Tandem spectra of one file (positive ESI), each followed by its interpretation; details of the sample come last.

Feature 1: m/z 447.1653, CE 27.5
peaks = [(69.0343,0.06,"C4H5O+"),(81.0342,0.04),(81.0706,0.02),(85.0290,0.03),(89.0394,0.04),(91.0545,0.05,"C7H7+"),(95.0861,0.02),(97.0292,0.10,"C5H5O2+"),(117.0339,0.17,"C8H5O+"),(135.0440,0.02),(145.0285,0.45,"C9H5O2+"),(149.0232,0.02),(149.0595,0.06,"C9H9O2+"),(163.0393,0.04),(177.0548,1.00,"C10H9O3+"),(191.0335,0.03),(257.0459,0.05,"C14H9O5+"),(303.0498,0.04),(339.1082,0.14,"C16H19O8+"),(377.1467,0.02)]
C23H27O9+; most likely C23H26O9 as [M+H]+. No structure assigned. Estimated probability 0.99.
Possible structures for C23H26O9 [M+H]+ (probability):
COc1cc(C=CC(=O)OCC2OC(OCc3ccccc3)C(O)C(O)C2O)ccc1O (in silico), p=13%
not listed, p=87%

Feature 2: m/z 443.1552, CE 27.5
peaks = [(55.0187,0.06,"C3H3O+"),(67.0549,0.07,"C5H7+"),(69.0343,0.19,"C4H5O+"),(79.0547,0.07,"C6H7+"),(81.0342,0.20,"C5H5O+"),(85.0291,0.44,"C4H5O2+"),(87.0083,0.18,"C3H3O3+"),(91.0549,0.11,"C7H7+"),(93.0705,0.07,"C7H9+"),(97.0289,0.25,"C5H5O2+"),(99.0446,0.08,"C5H7O2+"),(105.0187,0.11,"C3H5O4+"),(105.0702,0.08,"C8H9+"),(107.0496,0.32,"C7H7O+"),(107.0860,0.07,"C8H11+"),(109.0288,0.24,"C6H5O2+"),(115.0544,0.07,"C9H7+"),(123.0441,0.08,"C7H7O2+"),(127.0393,0.25,"C6H7O3+"),(129.0703,0.05,"C10H9+"),(131.0857,0.07,"C10H11+"),(135.0809,0.11,"C9H11O+"),(145.0497,0.08,"C6H9O4+"),(147.0806,0.06,"C10H11O+"),(159.0294,0.08,"C6H7O5+"),(163.0754,0.25,"C10H11O2+"),(167.0704,1.00,"C9H11O3+"),(175.0754,0.10,"C11H11O2+"),(187.0756,0.13,"C12H11O2+"),(195.1017,0.57,"C11H15O3+"),(205.0859,0.08,"C12H13O3+"),(207.1015,0.21,"C12H15O3+"),(219.1006,0.07),(237.1124,0.05,"C13H17O4+"),(303.1227,0.09,"C17H19O5+"),(339.1226,0.09)]
C20H27O11+; most likely C20H26O11 as [M+H]+. No structure assigned. Estimated probability 0.95.

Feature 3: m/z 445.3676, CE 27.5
peaks = [(55.0186,0.14,"C3H3O+"),(55.0551,0.64,"C4H7+"),(57.0708,0.51,"C4H9+"),(67.0549,0.18,"C5H7+"),(69.0706,1.00,"C5H9+"),(71.0863,0.20,"C5H11+"),(79.0549,0.21,"C6H7+"),(81.0706,0.73,"C6H9+"),(83.0861,0.55,"C6H11+"),(85.1022,0.11,"C6H13+"),(91.0546,0.16,"C7H7+"),(93.0703,0.46,"C7H9+"),(95.0495,0.13,"C6H7O+"),(95.0859,0.62,"C7H11+"),(97.1018,0.38,"C7H13+"),(107.0858,0.36,"C8H11+"),(109.1017,0.27,"C8H13+"),(111.0810,0.20,"C7H11O+"),(111.1175,0.11,"C8H15+"),(119.0853,0.09,"C9H11+"),(121.1013,0.17,"C9H13+"),(124.0523,0.11,"C7H8O2+•"),(135.1172,0.15,"C10H15+"),(137.0600,0.14,"C8H9O2+"),(139.0753,0.94,"C8H11O2+"),(147.1174,0.09,"C11H15+"),(149.1328,0.17,"C11H17+"),(151.0754,0.15,"C9H11O2+"),(165.0553,0.12,"C9H9O3+"),(165.0913,0.23,"C10H13O2+"),(193.0858,0.13,"C11H13O3+"),(203.1066,0.11,"C13H15O2+"),(307.3009,0.19,"C21H39O+"),(427.3569,0.09,"C29H47O2+ (loss of H2O)"),(430.3514,0.11),(445.3656,0.45,"C29H49O3+ precursor")]
The ion is C29H49O3+. Estimated probability 0.98.
Possible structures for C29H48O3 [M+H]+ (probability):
CC(=CC(=O)c1c(C)c(O)c(C)c(C)c1O)CCCC(C)CCCC(C)CCCC(C)C, p=6%
CC(=CCC1=C(C)C(=O)C2(C)OC2(C)C1=O)CCCC(C)CCCC(C)CCCC(C)C, p=3%
Cc1c(C)c2c(c(C=O)c1O)CCC(C)(CCCC(C)CCCC(C)CCCC(C)C)O2, p=3%
Cc1cc2c(c(C)c1O)C(=O)CC(C)(CCCC(C)CCCC(C)CCCCC(C)C)O2 (in silico), p=3%
not listed, p=85%

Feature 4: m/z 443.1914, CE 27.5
peaks = [(67.0551,0.05,"C5H7+"),(69.0343,0.04,"C4H5O+"),(71.0500,0.03),(79.0549,0.05,"C6H7+"),(81.0342,0.05,"C5H5O+"),(81.0706,0.11,"C6H9+"),(83.0498,0.04),(85.0291,0.11,"C4H5O2+"),(87.0083,0.04,"C3H3O3+"),(91.0548,0.10,"C7H7+"),(93.0704,0.11,"C7H9+"),(95.0496,0.03),(95.0861,0.04,"C7H11+"),(97.0289,0.02),(105.0188,0.02),(105.0704,0.08,"C8H9+"),(107.0860,0.09,"C8H11+"),(109.0289,0.04,"C6H5O2+"),(109.0652,0.03),(113.0601,0.07,"C6H9O2+"),(117.0701,0.06,"C9H9+"),(119.0860,0.04),(121.1016,0.02),(127.0391,0.08,"C6H7O3+"),(131.0858,0.04),(133.1013,0.11,"C10H13+"),(135.1171,0.04,"C10H15+"),(145.0492,0.02),(147.1169,0.11,"C11H15+"),(149.0963,0.09,"C10H13O+"),(149.1326,0.47,"C11H17+"),(159.1169,0.12,"C12H15+"),(165.1276,0.08,"C11H17O+"),(177.1275,0.20,"C12H17O+"),(195.1381,1.00,"C12H19O2+"),(443.1866,0.05)]
C21H31O10+; most likely C21H30O10 as [M+H]+. No structure assigned. Estimated probability 0.93.

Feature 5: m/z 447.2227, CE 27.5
peaks = [(55.0551,0.16,"C4H7+"),(57.0344,0.32,"C3H5O+"),(61.0293,0.53,"C2H5O2+"),(67.0550,0.30,"C5H7+"),(69.0343,0.31,"C4H5O+"),(73.0293,0.26,"C3H5O2+"),(79.0551,0.29,"C6H7+"),(81.0342,0.87,"C5H5O+"),(81.0705,0.36,"C6H9+"),(83.0498,0.23,"C5H7O+"),(83.0862,0.25,"C6H11+"),(85.0291,0.85,"C4H5O2+"),(91.0396,0.31,"C3H7O3+"),(91.0547,0.51,"C7H7+"),(93.0706,0.26,"C7H9+"),(95.0497,0.33,"C6H7O+"),(95.0862,0.16,"C7H11+"),(97.0289,0.51,"C5H5O2+"),(101.0239,0.12,"C4H5O3+"),(105.0704,0.34,"C8H9+"),(107.0859,0.11,"C8H11+"),(109.0290,0.15,"C6H5O2+"),(111.0808,0.18,"C7H11O+"),(119.0859,0.22,"C9H11+"),(127.0392,0.29,"C6H7O3+"),(129.0698,0.16,"C10H9+"),(131.0857,0.13,"C10H11+"),(133.1014,0.24,"C10H13+"),(147.1169,0.26,"C11H15+"),(157.1013,0.21,"C12H13+"),(175.1119,0.26,"C12H15O+"),(193.1225,0.84,"C12H17O2+"),(211.1329,1.00,"C12H19O3+"),(267.1591,0.22,"C15H23O4+"),(285.1697,0.96,"C15H25O5+"),(447.2233,0.28,"C21H35O10+ precursor")]
The ion is C21H35O10+. Estimated probability 0.99.

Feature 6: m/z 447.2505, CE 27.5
peaks = [(55.0551,0.08,"C4H7+"),(57.0344,0.08,"C3H5O+"),(57.0708,0.02),(67.0551,0.35,"C5H7+"),(69.0707,0.08,"C5H9+"),(79.0549,0.19,"C6H7+"),(81.0706,0.38,"C6H9+"),(83.0860,0.03),(91.0547,0.07,"C7H7+"),(93.0704,0.21,"C7H9+"),(95.0861,0.28,"C7H11+"),(105.0702,0.06,"C8H9+"),(107.0859,0.15,"C8H11+"),(109.1016,0.12,"C8H13+"),(113.0001,0.65,"CH6O4P+"),(119.0857,0.08,"C9H11+"),(121.1016,0.12,"C9H13+"),(123.1172,0.06,"C9H15+"),(131.0858,0.07,"C10H11+"),(133.1011,0.05,"C10H13+"),(135.1169,0.07,"C10H15+"),(137.1325,0.02),(145.1012,0.04,"C11H13+"),(147.1170,0.03),(149.1326,0.06,"C11H17+"),(159.1172,0.03),(163.1483,0.04,"C12H19+"),(169.0260,0.18,"C4H10O5P+"),(173.1327,0.04,"C13H17+"),(187.0364,0.08,"C4H12O6P+"),(187.1478,0.02),(243.2105,0.07,"C18H27+"),(261.2216,0.15,"C18H29O+"),(317.2474,0.05,"C21H33O2+"),(335.2579,1.00,"C21H35O3+"),(336.2608,0.03)]
C22H40O7P+; most likely C22H39O7P as [M+H]+. No structure assigned. Estimated probability 0.97.
Possible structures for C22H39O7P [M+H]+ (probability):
CCC=CCC=CCC=CCCCCCCCC(=O)OCC(O)COP(=O)(O)OC (in silico), p=11%
CCC=CCC=CCC=CCCCCCCCC(=O)OC(CO)COP(=O)(O)OC (in silico), p=4%
not listed, p=85%

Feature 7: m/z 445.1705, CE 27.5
peaks = [(53.0393,0.03),(57.0343,0.02),(69.0343,0.07,"C4H5O+"),(71.0499,0.03),(81.0341,0.07,"C5H5O+"),(85.0291,0.17,"C4H5O2+"),(86.0970,0.08),(87.0082,0.06,"C3H3O3+"),(91.0546,0.02),(93.0706,0.05,"C7H9+"),(95.0496,0.03),(97.0289,0.05,"C5H5O2+"),(99.0445,0.03),(105.0187,0.05,"C3H5O4+"),(105.0702,0.04,"C8H9+"),(107.0859,0.16,"C8H11+"),(109.0287,0.08,"C6H5O2+"),(113.0598,0.02),(123.0443,0.19,"C7H7O2+"),(127.0391,0.15,"C6H7O3+"),(133.1013,0.13,"C10H13+"),(135.1169,0.18,"C10H15+"),(139.0389,0.03),(145.0494,0.03),(151.0756,0.08,"C9H11O2+"),(155.0340,0.02),(159.0286,0.03),(161.0962,0.09,"C11H13O+"),(179.0704,0.19,"C10H11O3+"),(179.1066,0.29,"C11H15O2+"),(197.0809,0.83,"C10H13O4+"),(197.1173,1.00,"C11H17O3+"),(231.0495,0.03),(246.1483,0.05)]
C20H29O11+; most likely C20H28O11 as [M+H]+. No structure assigned. Estimated probability 0.94.
Possible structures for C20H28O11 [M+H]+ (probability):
CC1(C)CC(OC2OC(COC(=O)CC(=O)O)C(O)C(O)C2O)CC2(C)OC(=O)C=C12 (in silico), p=11%
not listed, p=89%

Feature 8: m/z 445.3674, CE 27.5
peaks = [(55.0551,0.35,"C4H7+"),(57.0707,0.20,"C4H9+"),(67.0551,0.12,"C5H7+"),(69.0707,0.49,"C5H9+"),(79.0549,0.19,"C6H7+"),(81.0706,0.32,"C6H9+"),(83.0862,1.00,"C6H11+"),(91.0548,0.11,"C7H7+"),(93.0704,0.24,"C7H9+"),(95.0860,0.25,"C7H11+"),(97.0655,0.18,"C6H9O+"),(97.1017,0.18,"C7H13+"),(105.0703,0.28,"C8H9+"),(107.0859,0.64,"C8H11+"),(109.1014,0.11,"C8H13+"),(119.0857,0.23,"C9H11+"),(121.1015,0.21,"C9H13+"),(131.0858,0.15,"C10H11+"),(133.1015,0.21,"C10H13+"),(135.1171,0.09,"C10H15+"),(143.0858,0.10,"C11H11+"),(145.1013,0.22,"C11H13+"),(147.1170,0.28,"C11H15+"),(149.1325,0.09,"C11H17+"),(157.1014,0.11,"C12H13+"),(159.1170,0.22,"C12H15+"),(161.1323,0.30,"C12H17+"),(209.1533,0.20,"C13H21O2+"),(245.2257,0.13),(253.1954,0.15),(271.2058,0.59,"C19H27O+"),(289.2162,0.10,"C19H29O2+"),(325.2529,0.17),(409.3465,0.46,"C29H45O+ (loss of 2 H2O)"),(427.3575,0.43,"C29H47O2+ (loss of H2O)"),(445.3663,0.30,"C29H49O3+ precursor")]
The ion is C29H49O3+. Estimated probability 1.00.

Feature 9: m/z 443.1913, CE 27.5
peaks = [(67.0550,0.11,"C5H7+"),(69.0343,0.08,"C4H5O+"),(69.0706,0.04,"C5H9+"),(79.0550,0.07,"C6H7+"),(81.0342,0.09,"C5H5O+"),(81.0705,0.22,"C6H9+"),(85.0291,0.17,"C4H5O2+"),(85.0655,0.09,"C5H9O+"),(87.0082,0.06,"C3H3O3+"),(91.0549,0.04),(93.0704,0.12,"C7H9+"),(95.0497,0.19,"C6H7O+"),(95.0860,0.05,"C7H11+"),(97.0289,0.08,"C5H5O2+"),(97.0654,0.03),(99.0446,0.04,"C5H7O2+"),(105.0188,0.04,"C3H5O4+"),(107.0495,0.23,"C7H7O+"),(107.0860,0.09,"C8H11+"),(109.0289,0.08,"C6H5O2+"),(113.0601,0.03),(119.0862,0.04),(121.0652,0.09,"C8H9O+"),(121.1014,0.05,"C9H13+"),(125.0600,0.04),(127.0392,0.12,"C6H7O3+"),(133.1013,0.04,"C10H13+"),(135.0807,0.03),(135.1171,0.04),(145.0499,0.04,"C6H9O4+"),(149.1326,0.23,"C11H17+"),(159.0289,0.03),(159.1168,0.13,"C12H15+"),(177.1275,0.39,"C12H17O+"),(195.1381,1.00,"C12H19O2+"),(383.1492,0.12)]
C21H31O10+; most likely C21H30O10 as [M+H]+. No structure assigned. Estimated probability 0.92.

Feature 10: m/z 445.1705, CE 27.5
peaks = [(53.0393,0.03),(57.0343,0.02),(69.0343,0.07,"C4H5O+"),(71.0499,0.03),(81.0341,0.07,"C5H5O+"),(85.0291,0.17,"C4H5O2+"),(86.0970,0.08),(87.0082,0.06,"C3H3O3+"),(91.0546,0.02),(93.0706,0.05,"C7H9+"),(95.0496,0.03),(97.0289,0.05,"C5H5O2+"),(99.0445,0.03),(105.0187,0.05,"C3H5O4+"),(105.0702,0.04,"C8H9+"),(107.0859,0.16,"C8H11+"),(109.0287,0.08,"C6H5O2+"),(113.0598,0.02),(123.0443,0.19,"C7H7O2+"),(127.0391,0.15,"C6H7O3+"),(133.1013,0.13,"C10H13+"),(135.1169,0.18,"C10H15+"),(139.0389,0.03),(145.0494,0.03),(151.0756,0.08,"C9H11O2+"),(155.0340,0.02),(159.0286,0.03),(161.0962,0.09,"C11H13O+"),(179.0704,0.19,"C10H11O3+"),(179.1066,0.29,"C11H15O2+"),(197.0809,0.83,"C10H13O4+"),(197.1173,1.00,"C11H17O3+"),(231.0495,0.03),(246.1483,0.05)]
C20H29O11+; most likely C20H28O11 as [M+H]+. No structure assigned. Estimated probability 0.94.
Possible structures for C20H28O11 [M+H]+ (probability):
CC1(C)CC(OC2OC(COC(=O)CC(=O)O)C(O)C(O)C2O)CC2(C)OC(=O)C=C12 (in silico), p=11%
not listed, p=89%

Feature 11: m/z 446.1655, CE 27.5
peaks = [(57.0344,0.23,"C3H5O+"),(61.0292,0.07,"C2H5O2+"),(69.0343,0.17,"C4H5O+"),(70.0660,0.03),(70.9092,0.03),(72.0816,0.05,"C4H10N+"),(73.0292,0.48,"C3H5O2+"),(81.0343,0.03),(85.0291,0.33,"C4H5O2+"),(86.0968,0.05,"C5H12N+"),(87.0447,0.03),(92.0502,0.04),(93.0703,0.03),(97.0289,0.17,"C5H5O2+"),(107.0862,0.03),(115.0393,0.17,"C5H7O3+"),(120.0447,1.00,"C7H6NO+"),(127.0391,0.07,"C6H7O3+"),(132.0445,0.12,"C8H6NO+"),(133.0501,0.03),(134.0602,0.15,"C8H8NO+"),(145.0494,0.05,"C6H9O4+"),(152.0707,0.66,"C8H10NO2+"),(162.0550,0.14,"C9H8NO2+"),(163.0393,0.05,"C9H7O3+"),(186.0552,0.03),(194.0810,0.13,"C10H12NO3+"),(198.0550,0.23,"C12H8NO2+"),(228.0655,0.04),(230.0811,0.05,"C13H12NO3+"),(246.0763,0.03),(278.1025,0.30,"C14H16NO5+"),(296.1133,0.05,"C14H18NO6+"),(314.1239,0.08,"C14H20NO7+"),(410.1435,0.03),(428.2999,0.04)]
C19H28NO11+; most likely C19H27NO11 as [M+H]+. No structure assigned. Likely class: Benzene and substituted derivatives. Estimated probability 0.96.

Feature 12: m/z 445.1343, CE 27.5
peaks = [(55.0186,0.04,"C3H3O+"),(57.0344,0.05,"C3H5O+"),(61.0293,0.06,"C2H5O2+"),(69.0343,0.15,"C4H5O+"),(71.0499,0.08,"C4H7O+"),(73.0293,0.06,"C3H5O2+"),(81.0342,0.15,"C5H5O+"),(81.0706,0.06,"C6H9+"),(85.0291,0.38,"C4H5O2+"),(86.0972,0.05),(87.0083,0.12,"C3H3O3+"),(95.0499,0.04),(95.0860,0.05,"C7H11+"),(97.0289,0.16,"C5H5O2+"),(99.0445,0.07,"C5H7O2+"),(105.0187,0.08,"C3H5O4+"),(109.0288,0.14,"C6H5O2+"),(113.0601,0.06,"C6H9O2+"),(123.0443,0.10,"C7H7O2+"),(127.0392,0.28,"C6H7O3+"),(139.0392,0.04,"C7H7O3+"),(145.0496,0.12,"C6H9O4+"),(147.0442,0.08,"C9H7O2+"),(151.0393,0.06,"C8H7O3+"),(151.0754,0.05,"C9H11O2+"),(155.0339,0.06,"C7H7O4+"),(159.0289,0.11,"C6H7O5+"),(175.0755,0.06,"C11H11O2+"),(179.0706,0.16,"C10H11O3+"),(197.0810,1.00,"C10H13O4+"),(203.0702,0.06,"C12H11O3+"),(221.0809,0.18,"C12H13O4+"),(239.0915,0.20,"C12H15O5+"),(263.0913,0.15,"C14H15O5+"),(287.0911,0.08,"C16H15O5+"),(305.1021,0.13,"C16H17O6+")]
The ion is C19H25O12+. Estimated probability 0.99.

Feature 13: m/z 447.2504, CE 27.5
peaks = [(55.0551,0.09,"C4H7+"),(57.0344,0.11,"C3H5O+"),(67.0551,0.38,"C5H7+"),(69.0708,0.08,"C5H9+"),(79.0549,0.19,"C6H7+"),(81.0706,0.43,"C6H9+"),(83.0862,0.04,"C6H11+"),(91.0548,0.12,"C7H7+"),(93.0705,0.26,"C7H9+"),(95.0861,0.33,"C7H11+"),(105.0704,0.09,"C8H9+"),(107.0860,0.14,"C8H11+"),(109.1015,0.15,"C8H13+"),(113.0002,0.65,"CH6O4P+"),(117.0701,0.03),(119.0861,0.08,"C9H11+"),(121.1016,0.10,"C9H13+"),(123.1171,0.07,"C9H15+"),(131.0854,0.05,"C10H11+"),(133.1015,0.06,"C10H13+"),(135.1168,0.09,"C10H15+"),(145.1012,0.04),(147.1173,0.05,"C11H15+"),(149.1326,0.04),(159.1171,0.04),(161.1325,0.03),(163.1485,0.03),(169.0262,0.18,"C4H10O5P+"),(173.1325,0.03),(187.0370,0.09,"C4H12O6P+"),(187.1483,0.03),(243.2114,0.07,"C18H27+"),(261.2219,0.17,"C18H29O+"),(317.2466,0.07),(335.2580,1.00,"C21H35O3+"),(336.2612,0.05)]
C22H40O7P+; most likely C22H39O7P as [M+H]+. No structure assigned. Estimated probability 0.97.
Possible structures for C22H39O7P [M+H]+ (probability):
CCC=CCC=CCC=CCCCCCCCC(=O)OCC(O)COP(=O)(O)OC (in silico), p=11%
CCC=CCC=CCC=CCCCCCCCC(=O)OC(CO)COP(=O)(O)OC (in silico), p=4%
not listed, p=85%

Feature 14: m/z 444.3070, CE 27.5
peaks = [(69.0707,0.06,"C5H9+"),(86.0971,1.00,"C5H12N+"),(186.1489,0.80,"C10H20NO2+"),(214.1439,0.27,"C11H20NO3+"),(314.1961,0.18,"C16H28NO5+"),(399.2856,0.36,"C21H39N2O5+ (loss of CH3NO)"),(427.2809,0.06,"C22H39N2O6+ (loss of NH3)")]
C22H42N3O6+; most likely C22H38N2O6 as [M+NH4]+. No structure assigned. Likely class: Peptidomimetics. Estimated probability 0.99.
Possible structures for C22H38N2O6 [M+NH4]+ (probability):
Angolide, CCC(C)C1N=C(O)C(C(C)C)OC(=O)C(C(C)CC)N=C(O)C(C(C)C)OC1=O, p=34%
CC(C)C1OC(=O)C(C(C)C)N(C)C(=O)C(C(C)C)OC(=O)C(C(C)C)N(C)C1=O, p=12%
not listed, p=54%

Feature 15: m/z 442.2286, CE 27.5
peaks = [(55.0551,0.03),(57.0344,0.05,"C3H5O+"),(61.0293,0.08,"C2H5O2+"),(69.0343,0.16,"C4H5O+"),(70.0658,0.02),(71.0500,0.04,"C4H7O+"),(73.0291,0.07,"C3H5O2+"),(79.0549,0.04),(81.0342,0.07,"C5H5O+"),(83.0863,0.03),(85.0291,1.00,"C4H5O2+"),(86.0971,0.03),(87.0446,0.03),(91.0396,0.05,"C3H7O3+"),(91.0548,0.08,"C7H7+"),(93.0705,0.05,"C7H9+"),(95.0861,0.02),(97.0290,0.23,"C5H5O2+"),(99.0446,0.05,"C5H7O2+"),(105.0704,0.07,"C8H9+"),(107.0861,0.03),(109.0289,0.07,"C6H5O2+"),(119.0859,0.13,"C9H11+"),(127.0392,0.25,"C6H7O3+"),(137.0959,0.03),(141.0184,0.03),(145.0497,0.52,"C6H9O4+"),(145.1012,0.03),(146.1046,0.03),(147.1168,0.14,"C11H15+"),(163.0602,0.17,"C6H11O5+"),(165.1280,0.03),(175.1120,0.08,"C12H15O+"),(177.0551,0.03),(193.1228,0.07,"C12H17O2+"),(267.1587,0.04)]
C18H36NO11+; most likely C18H32O11 as [M+NH4]+. No structure assigned. Estimated probability 0.94.

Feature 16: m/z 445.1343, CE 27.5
peaks = [(57.0342,0.02),(69.0342,0.09,"C4H5O+"),(71.0498,0.03),(81.0342,0.08,"C5H5O+"),(85.0290,0.20,"C4H5O2+"),(86.0970,0.06),(87.0083,0.07,"C3H3O3+"),(91.0543,0.04),(93.0704,0.06,"C7H9+"),(95.0496,0.03),(97.0289,0.07,"C5H5O2+"),(99.0445,0.04),(105.0186,0.05,"C3H5O4+"),(105.0703,0.05,"C8H9+"),(107.0859,0.16,"C8H11+"),(109.0288,0.08,"C6H5O2+"),(109.0651,0.02),(113.0602,0.04,"C6H9O2+"),(119.0858,0.02),(121.0654,0.02),(123.0443,0.23,"C7H7O2+"),(127.0391,0.14,"C6H7O3+"),(133.1012,0.17,"C10H13+"),(135.1169,0.19,"C10H15+"),(139.0389,0.03),(145.0496,0.04),(151.0754,0.10,"C9H11O2+"),(155.0339,0.04),(159.0288,0.03),(161.0961,0.09,"C11H13O+"),(179.0704,0.23,"C10H11O3+"),(179.1066,0.31,"C11H15O2+"),(197.0809,0.88,"C10H13O4+"),(197.1172,1.00,"C11H17O3+"),(231.0499,0.02),(246.1492,0.03)]
C19H25O12+; most likely C19H24O12 as [M+H]+. No structure assigned. Estimated probability 0.93.
Possible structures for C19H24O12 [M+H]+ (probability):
C=CC1C(OC2OC(COC(=O)CC(=O)O)C(O)C(O)C2O)OC=C2C(=O)OCCC21 (in silico), p=18%
not listed, p=82%

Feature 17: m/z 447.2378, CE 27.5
peaks = [(67.0550,0.05,"C5H7+"),(79.0550,0.07,"C6H7+"),(81.0706,0.08,"C6H9+"),(91.0548,0.11,"C7H7+"),(93.0705,0.07,"C7H9+"),(95.0860,0.05,"C7H11+"),(105.0703,0.10,"C8H9+"),(107.0860,0.15,"C8H11+"),(109.0650,0.05,"C7H9O+"),(109.1015,0.04,"C8H13+"),(115.0546,0.04,"C9H7+"),(117.0701,0.06,"C9H9+"),(119.0859,0.06,"C9H11+"),(121.0649,0.07,"C8H9O+"),(121.1014,0.05,"C9H13+"),(123.0807,0.04,"C8H11O+"),(133.1014,0.07,"C10H13+"),(135.0806,1.00,"C9H11O+"),(137.0962,0.05,"C9H13O+"),(145.1013,0.05,"C11H13+"),(157.1014,0.06,"C12H13+"),(159.1168,0.04,"C12H15+"),(161.0962,0.06,"C11H13O+"),(171.1168,0.05,"C13H15+"),(175.1122,0.07,"C12H15O+"),(185.0960,0.04,"C13H13O+"),(203.1431,0.05,"C14H19O+"),(215.1071,0.05,"C14H15O2+"),(253.1590,0.04,"C18H21O+"),(267.1744,0.06,"C19H23O+"),(271.1695,0.05,"C18H23O2+"),(295.1694,0.05,"C20H23O2+"),(313.1800,0.09,"C20H25O3+"),(315.1955,0.11,"C20H27O3+"),(329.1755,0.08,"C20H25O4+"),(331.1910,0.04,"C20H27O4+")]
The ion is C25H35O7+. Estimated probability 0.97.

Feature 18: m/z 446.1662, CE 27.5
peaks = [(53.0395,0.09,"C4H5+"),(55.0188,0.13,"C3H3O+"),(57.0343,0.07,"C3H5O+"),(61.0293,0.06,"C2H5O2+"),(69.0343,0.35,"C4H5O+"),(71.0500,0.08,"C4H7O+"),(73.0292,0.16,"C3H5O2+"),(79.0550,0.06,"C6H7+"),(81.0342,0.30,"C5H5O+"),(81.0708,0.07,"C6H9+"),(85.0291,1.00,"C4H5O2+"),(85.0655,0.19,"C5H9O+"),(87.0084,0.29,"C3H3O3+"),(93.0705,0.14,"C7H9+"),(95.0861,0.06,"C7H11+"),(97.0290,0.37,"C5H5O2+"),(97.0654,0.10,"C6H9O+"),(99.0446,0.15,"C5H7O2+"),(103.0547,0.05,"C8H7+"),(105.0187,0.30,"C3H5O4+"),(108.0450,0.07),(109.0288,0.33,"C6H5O2+"),(121.0651,0.14,"C8H9O+"),(121.1013,0.11,"C9H13+"),(122.1048,0.06),(127.0392,0.83,"C6H7O3+"),(140.0469,0.17,"C7H8O3+•"),(145.0497,0.52,"C6H9O4+"),(149.0597,0.14,"C9H9O2+"),(153.0548,0.10,"C8H9O3+"),(159.0290,0.27,"C6H7O5+"),(178.1307,0.07),(181.0860,0.98,"C10H13O3+"),(205.0859,0.06,"C12H13O3+"),(231.0502,0.23,"C9H11O7+"),(248.0774,0.09,"C9H14NO7+")]
C19H28NO11+; most likely C19H24O11 as [M+NH4]+. No structure assigned. Estimated probability 0.98.
Possible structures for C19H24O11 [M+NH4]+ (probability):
C=CCc1cc(OC)c(O)c(OC2OC(COC(=O)CC(=O)O)C(O)C(O)C2O)c1 (in silico), p=11%
not listed, p=89%

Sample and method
Organism listed for the study: Solidago canadensis
Acquired on: Q Exactive
Study: Reference metabolome of Solidago canadensis, several tissues, redundant spectra removed
